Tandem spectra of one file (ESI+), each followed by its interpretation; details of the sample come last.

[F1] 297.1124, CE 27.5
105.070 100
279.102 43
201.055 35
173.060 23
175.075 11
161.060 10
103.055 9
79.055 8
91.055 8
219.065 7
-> C18H17O4+; most likely C18H16O4 as [M+H]+. No structure assigned.
Peak formulas, by exact mass: 279.102 = C18H15O3+ | 219.065 = C12H11O4+ | 201.055 = C12H9O3+ | 175.075 = C11H11O2+ | 173.060 = C11H9O2+ | 161.060 = C10H9O2+ | 105.070 = C8H9+ | 103.055 = C8H7+ | 91.055 = C7H7+ | 79.055 = C6H7+

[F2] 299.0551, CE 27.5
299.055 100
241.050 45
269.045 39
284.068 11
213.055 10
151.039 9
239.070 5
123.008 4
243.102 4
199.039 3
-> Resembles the [M+H]+ spectrum of Pseudobaptigenin (O=c1c(-c2ccc3c(c2)OCO3)coc2cc(O)ccc12, m/z 283.0601); the precursor differs by +O. Ion C16H11O6+, neutral C16H10O6. Treat the relationship as a lead only.
Peak formulas, by exact mass: 299.055 = precursor | 269.045 = C15H9O5+ | 241.050 = C14H9O4+ | 213.055 = C13H9O3+ | 199.039 = C12H7O3+

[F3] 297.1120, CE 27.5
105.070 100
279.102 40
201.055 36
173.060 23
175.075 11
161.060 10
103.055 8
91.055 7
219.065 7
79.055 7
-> Composition C18H17O4+; not identified further.
Peak formulas, by exact mass: 279.102 = C18H15O3+ | 219.065 = C12H11O4+ | 201.055 = C12H9O3+ | 175.075 = C11H11O2+ | 173.060 = C11H9O2+ | 161.060 = C10H9O2+ | 105.070 = C8H9+ | 103.055 = C8H7+ | 91.055 = C7H7+ | 79.055 = C6H7+

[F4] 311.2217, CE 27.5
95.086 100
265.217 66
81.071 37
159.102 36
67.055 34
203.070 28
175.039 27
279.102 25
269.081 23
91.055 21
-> Composition C18H31O4+; not identified further.
Peak formulas, by exact mass: 265.217 = C17H29O2+ | 159.102 = C8H15O3+ | 95.086 = C7H11+ | 91.055 = C7H7+ | 81.071 = C6H9+ | 67.055 = C5H7+

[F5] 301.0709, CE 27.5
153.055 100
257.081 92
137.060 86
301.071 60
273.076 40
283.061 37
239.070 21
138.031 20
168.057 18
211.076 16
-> Composition C16H13O6+; not identified further.
Peak formulas, by exact mass: 301.071 = precursor | 283.061 = C16H11O5+ | 273.076 = C15H13O5+ | 257.081 = C15H13O4+ | 239.070 = C15H11O3+ | 211.076 = C14H11O2+ | 168.057 = C12H8O+• | 153.055 = C8H9O3+ | 138.031 = C7H6O3+• | 137.060 = C8H9O2+

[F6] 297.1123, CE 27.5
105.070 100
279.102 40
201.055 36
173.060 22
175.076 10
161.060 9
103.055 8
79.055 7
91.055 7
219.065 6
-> Composition C18H17O4+; not identified further.
Peak formulas, by exact mass: 279.102 = C18H15O3+ | 219.065 = C12H11O4+ | 201.055 = C12H9O3+ | 175.076 = C11H11O2+ | 173.060 = C11H9O2+ | 161.060 = C10H9O2+ | 105.070 = C8H9+ | 103.055 = C8H7+ | 91.055 = C7H7+ | 79.055 = C6H7+

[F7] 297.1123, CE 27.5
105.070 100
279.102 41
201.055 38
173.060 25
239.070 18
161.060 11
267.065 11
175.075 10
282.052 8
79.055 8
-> Composition C18H17O4+; not identified further.
Peak formulas, by exact mass: 279.102 = C18H15O3+ | 267.065 = C16H11O4+ | 239.070 = C15H11O3+ | 201.055 = C12H9O3+ | 175.075 = C11H11O2+ | 173.060 = C11H9O2+ | 161.060 = C10H9O2+ | 105.070 = C8H9+ | 79.055 = C6H7+

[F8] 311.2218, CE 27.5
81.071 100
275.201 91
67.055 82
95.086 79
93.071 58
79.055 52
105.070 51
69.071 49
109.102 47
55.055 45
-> Composition C18H31O4+; not identified further. Likely class: Fatty Acyls.
Peak formulas, by exact mass: 275.201 = C18H27O2+ | 109.102 = C8H13+ | 105.070 = C8H9+ | 95.086 = C7H11+ | 93.071 = C7H9+ | 81.071 = C6H9+ | 79.055 = C6H7+ | 69.071 = C5H9+ | 67.055 = C5H7+ | 55.055 = C4H7+

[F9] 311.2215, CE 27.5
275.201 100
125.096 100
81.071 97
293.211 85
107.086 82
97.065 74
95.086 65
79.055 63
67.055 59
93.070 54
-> Composition C18H31O4+; not identified further. Likely class: Fatty Acyls.
Peak formulas, by exact mass: 293.211 = C18H29O3+ | 275.201 = C18H27O2+ | 125.096 = C8H13O+ | 107.086 = C8H11+ | 97.065 = C6H9O+ | 95.086 = C7H11+ | 93.070 = C7H9+ | 81.071 = C6H9+ | 79.055 = C6H7+ | 67.055 = C5H7+

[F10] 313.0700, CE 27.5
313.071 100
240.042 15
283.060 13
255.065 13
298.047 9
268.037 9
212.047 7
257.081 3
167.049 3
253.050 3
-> C17H13O6+; most likely C17H12O6 as [M+H]+. No structure assigned. Likely class: Isoflavonoids.
Ranked candidates for C17H12O6 [M+H]+: fujikinetin, COc1cc2c(=O)c(-c3ccc4c(c3)OCO4)coc2cc1O 0.11 | other 0.89
Peak formulas, by exact mass: 313.071 = precursor | 298.047 = C16H10O6+• | 283.060 = C16H11O5+ | 268.037 = C15H8O5+• | 257.081 = C15H13O4+ | 255.065 = C15H11O4+ | 253.050 = C15H9O4+ | 240.042 = C14H8O4+• | 212.047 = C13H8O3+• | 167.049 = C12H7O+

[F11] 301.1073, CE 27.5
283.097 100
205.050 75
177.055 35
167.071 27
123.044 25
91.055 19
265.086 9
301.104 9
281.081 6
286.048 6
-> C17H17O5+; most likely C17H16O5 as [M+H]+. No structure assigned.
Peak formulas, by exact mass: 301.104 = precursor | 283.097 = C17H15O4+ | 265.086 = C17H13O3+ | 205.050 = C11H9O4+ | 177.055 = C10H9O3+ | 167.071 = C9H11O3+ | 123.044 = C7H7O2+ | 91.055 = C7H7+

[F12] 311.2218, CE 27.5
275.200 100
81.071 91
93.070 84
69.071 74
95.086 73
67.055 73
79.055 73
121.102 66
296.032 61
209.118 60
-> Composition C18H31O4+; not identified further. Likely class: Fatty Acyls.
Peak formulas, by exact mass: 275.200 = C18H27O2+ | 209.118 = C12H17O3+ | 121.102 = C9H13+ | 95.086 = C7H11+ | 93.070 = C7H9+ | 81.071 = C6H9+ | 79.055 = C6H7+ | 69.071 = C5H9+ | 67.055 = C5H7+

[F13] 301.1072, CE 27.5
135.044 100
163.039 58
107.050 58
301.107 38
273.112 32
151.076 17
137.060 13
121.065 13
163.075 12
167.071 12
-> C17H17O5+; most likely C17H16O5 as [M+H]+. No structure assigned. Likely class: Isoflavonoids.
Ranked candidates for C17H16O5 [M+H]+: COc1ccc(C2COc3cc(O)ccc3C2=O)c(OC)c1 0.11 | other 0.89
Peak formulas, by exact mass: 301.107 = precursor | 273.112 = C16H17O4+ | 167.071 = C9H11O3+ | 163.075 = C10H11O2+ | 163.039 = C9H7O3+ | 151.076 = C9H11O2+ | 137.060 = C8H9O2+ | 135.044 = C8H7O2+ | 121.065 = C8H9O+ | 107.050 = C7H7O+

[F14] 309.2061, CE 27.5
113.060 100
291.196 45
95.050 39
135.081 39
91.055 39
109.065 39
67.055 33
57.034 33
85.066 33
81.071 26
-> Composition C18H29O4+; not identified further.
Ranked candidates for C18H28O4 [M+H]+: 9-L1-PhytoP (LMFA02030005), CCC1=C(C=CC(O)CCCCCCCC(=O)O)CCC1=O 0.11 | other 0.89
Peak formulas, by exact mass: 291.196 = C18H27O3+ | 135.081 = C9H11O+ | 113.060 = C6H9O2+ | 109.065 = C7H9O+ | 95.050 = C6H7O+ | 91.055 = C7H7+ | 85.066 = C5H9O+ | 81.071 = C6H9+ | 67.055 = C5H7+ | 57.034 = C3H5O+

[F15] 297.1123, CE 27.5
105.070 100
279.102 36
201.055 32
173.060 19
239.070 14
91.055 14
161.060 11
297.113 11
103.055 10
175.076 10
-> Composition C18H17O4+; not identified further.
Peak formulas, by exact mass: 297.113 = precursor | 279.102 = C18H15O3+ | 239.070 = C15H11O3+ | 201.055 = C12H9O3+ | 175.076 = C11H11O2+ | 173.060 = C11H9O2+ | 161.060 = C10H9O2+ | 105.070 = C8H9+ | 103.055 = C8H7+ | 91.055 = C7H7+

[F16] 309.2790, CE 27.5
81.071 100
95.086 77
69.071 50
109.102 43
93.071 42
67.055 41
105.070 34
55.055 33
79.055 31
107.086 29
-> Composition C20H37O2+; not identified further.
Peak formulas, by exact mass: 109.102 = C8H13+ | 107.086 = C8H11+ | 105.070 = C8H9+ | 95.086 = C7H11+ | 93.071 = C7H9+ | 81.071 = C6H9+ | 79.055 = C6H7+ | 69.071 = C5H9+ | 67.055 = C5H7+ | 55.055 = C4H7+

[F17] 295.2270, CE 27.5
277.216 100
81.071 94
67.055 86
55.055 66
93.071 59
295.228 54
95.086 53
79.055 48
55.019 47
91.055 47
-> Composition C18H31O3+; not identified further.
Peak formulas, by exact mass: 295.228 = precursor | 277.216 = C18H29O2+ | 95.086 = C7H11+ | 93.071 = C7H9+ | 91.055 = C7H7+ | 81.071 = C6H9+ | 79.055 = C6H7+ | 67.055 = C5H7+ | 55.055 = C4H7+ | 55.019 = C3H3O+

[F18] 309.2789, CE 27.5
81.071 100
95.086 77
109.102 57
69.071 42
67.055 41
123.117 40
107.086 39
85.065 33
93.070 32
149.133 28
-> Composition C20H37O2+; not identified further.
Peak formulas, by exact mass: 149.133 = C11H17+ | 123.117 = C9H15+ | 109.102 = C8H13+ | 107.086 = C8H11+ | 95.086 = C7H11+ | 93.070 = C7H9+ | 85.065 = C5H9O+ | 81.071 = C6H9+ | 69.071 = C5H9+ | 67.055 = C5H7+

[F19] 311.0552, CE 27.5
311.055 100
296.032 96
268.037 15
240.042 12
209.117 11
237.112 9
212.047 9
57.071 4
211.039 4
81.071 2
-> C17H11O6+; most likely C17H10O6 as [M+H]+. No structure assigned.
Peak formulas, by exact mass: 311.055 = precursor | 268.037 = C15H8O5+• | 240.042 = C14H8O4+•

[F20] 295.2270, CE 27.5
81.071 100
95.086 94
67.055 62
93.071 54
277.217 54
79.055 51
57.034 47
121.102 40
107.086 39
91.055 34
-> Composition C18H31O3+; not identified further.
Peak formulas, by exact mass: 277.217 = C18H29O2+ | 121.102 = C9H13+ | 107.086 = C8H11+ | 95.086 = C7H11+ | 93.071 = C7H9+ | 91.055 = C7H7+ | 81.071 = C6H9+ | 79.055 = C6H7+ | 67.055 = C5H7+ | 57.034 = C3H5O+

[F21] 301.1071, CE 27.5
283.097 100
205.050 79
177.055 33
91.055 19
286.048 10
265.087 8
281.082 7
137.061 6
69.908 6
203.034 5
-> C17H17O5+; most likely C17H16O5 as [M+H]+. No structure assigned.
Peak formulas, by exact mass: 283.097 = C17H15O4+ | 265.087 = C17H13O3+ | 205.050 = C11H9O4+ | 203.034 = C11H7O4+ | 177.055 = C10H9O3+ | 137.061 = C8H9O2+ | 91.055 = C7H7+

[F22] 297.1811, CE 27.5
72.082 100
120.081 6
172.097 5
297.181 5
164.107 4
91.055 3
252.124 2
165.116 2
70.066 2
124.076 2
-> Composition C15H25N2O4+; not identified further.
Peak formulas, by exact mass: 297.181 = precursor | 172.097 = C8H14NO3+ | 120.081 = C8H10N+ | 72.082 = C4H10N+

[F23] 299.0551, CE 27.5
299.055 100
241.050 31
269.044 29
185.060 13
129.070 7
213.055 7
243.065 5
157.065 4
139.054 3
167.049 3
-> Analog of Pseudobaptigenin (O=c1c(-c2ccc3c(c2)OCO3)coc2cc(O)ccc12); mass difference +15.9949, +O. Likely C16H10O6, observed as [M+H]+. Likely change: an extra oxygen (hydroxylated or oxidized form). The scaffold is a hypothesis.
Peak formulas, by exact mass: 299.055 = precursor | 269.044 = C15H9O5+ | 243.065 = C14H11O4+ | 241.050 = C14H9O4+ | 213.055 = C13H9O3+ | 185.060 = C12H9O2+

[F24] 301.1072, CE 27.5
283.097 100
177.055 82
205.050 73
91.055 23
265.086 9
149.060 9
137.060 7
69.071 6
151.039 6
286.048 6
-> C17H17O5+; most likely C17H16O5 as [M+H]+. No structure assigned.
Peak formulas, by exact mass: 283.097 = C17H15O4+ | 265.086 = C17H13O3+ | 205.050 = C11H9O4+ | 177.055 = C10H9O3+ | 151.039 = C8H7O3+ | 149.060 = C9H9O2+ | 137.060 = C8H9O2+ | 91.055 = C7H7+ | 69.071 = C5H9+

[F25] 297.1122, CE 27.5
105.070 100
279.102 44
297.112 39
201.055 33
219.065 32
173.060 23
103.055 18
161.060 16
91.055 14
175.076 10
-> Composition C18H17O4+; not identified further.
Peak formulas, by exact mass: 297.112 = precursor | 279.102 = C18H15O3+ | 219.065 = C12H11O4+ | 201.055 = C12H9O3+ | 175.076 = C11H11O2+ | 173.060 = C11H9O2+ | 161.060 = C10H9O2+ | 105.070 = C8H9+ | 103.055 = C8H7+ | 91.055 = C7H7+

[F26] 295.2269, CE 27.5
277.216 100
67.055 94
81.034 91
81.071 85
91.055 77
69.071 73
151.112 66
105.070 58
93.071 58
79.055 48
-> Composition C18H31O3+; not identified further.
Peak formulas, by exact mass: 277.216 = C18H29O2+ | 151.112 = C10H15O+ | 105.070 = C8H9+ | 93.071 = C7H9+ | 91.055 = C7H7+ | 81.071 = C6H9+ | 81.034 = C5H5O+ | 79.055 = C6H7+ | 69.071 = C5H9+ | 67.055 = C5H7+

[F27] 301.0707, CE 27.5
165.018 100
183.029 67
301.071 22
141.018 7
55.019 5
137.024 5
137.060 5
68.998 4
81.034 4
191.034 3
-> Composition C16H13O6+; not identified further.
Peak formulas, by exact mass: 301.071 = precursor | 183.029 = C8H7O5+ | 165.018 = C8H5O4+ | 141.018 = C6H5O4+ | 137.060 = C8H9O2+ | 137.024 = C7H5O3+ | 55.019 = C3H3O+

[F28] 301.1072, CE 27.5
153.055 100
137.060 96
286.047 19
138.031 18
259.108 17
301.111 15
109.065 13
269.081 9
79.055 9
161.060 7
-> C17H17O5+; most likely C17H16O5 as [M+H]+. No structure assigned.
Ranked candidates for C17H16O5 [M+H]+: 8-Hydroxy-3,9-dimethoxypterocarpan, COc1ccc2c(c1)OCC1c3cc(O)c(OC)cc3OC21 0.08 | 4-Hydroxyhomopterocarpin, COc1ccc2c(c1)OC1c3ccc(OC)c(O)c3OCC21 0.05 | other 0.87
Peak formulas, by exact mass: 269.081 = C16H13O4+ | 161.060 = C10H9O2+ | 153.055 = C8H9O3+ | 138.031 = C7H6O3+• | 137.060 = C8H9O2+ | 109.065 = C7H9O+ | 79.055 = C6H7+

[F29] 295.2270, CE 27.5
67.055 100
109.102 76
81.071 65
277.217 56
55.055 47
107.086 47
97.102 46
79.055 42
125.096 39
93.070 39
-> Composition C18H31O3+; not identified further.
Peak formulas, by exact mass: 277.217 = C18H29O2+ | 125.096 = C8H13O+ | 109.102 = C8H13+ | 107.086 = C8H11+ | 97.102 = C7H13+ | 93.070 = C7H9+ | 81.071 = C6H9+ | 79.055 = C6H7+ | 67.055 = C5H7+ | 55.055 = C4H7+

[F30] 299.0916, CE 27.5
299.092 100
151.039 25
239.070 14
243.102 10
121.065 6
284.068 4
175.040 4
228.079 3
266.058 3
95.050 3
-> C17H15O5+; most likely C17H14O5 as [M+H]+. No structure assigned.
Ranked candidates for C17H14O5 [M+H]+: COc1ccc(C=C2Oc3cc(OC)ccc3C2=O)c(O)c1 (in silico) 0.07 | COc1ccc(-c2coc3cc(OC)ccc3c2=O)c(O)c1 0.03 | other 0.90
Peak formulas, by exact mass: 299.092 = precursor | 284.068 = C16H12O5+• | 266.058 = C16H10O4+• | 243.102 = C15H15O3+ | 239.070 = C15H11O3+ | 228.079 = C14H12O3+• | 175.040 = C10H7O3+ | 151.039 = C8H7O3+ | 121.065 = C8H9O+ | 95.050 = C6H7O+

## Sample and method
Study organism: Amorpha fruticosa
Instrument: Q Exactive
Project: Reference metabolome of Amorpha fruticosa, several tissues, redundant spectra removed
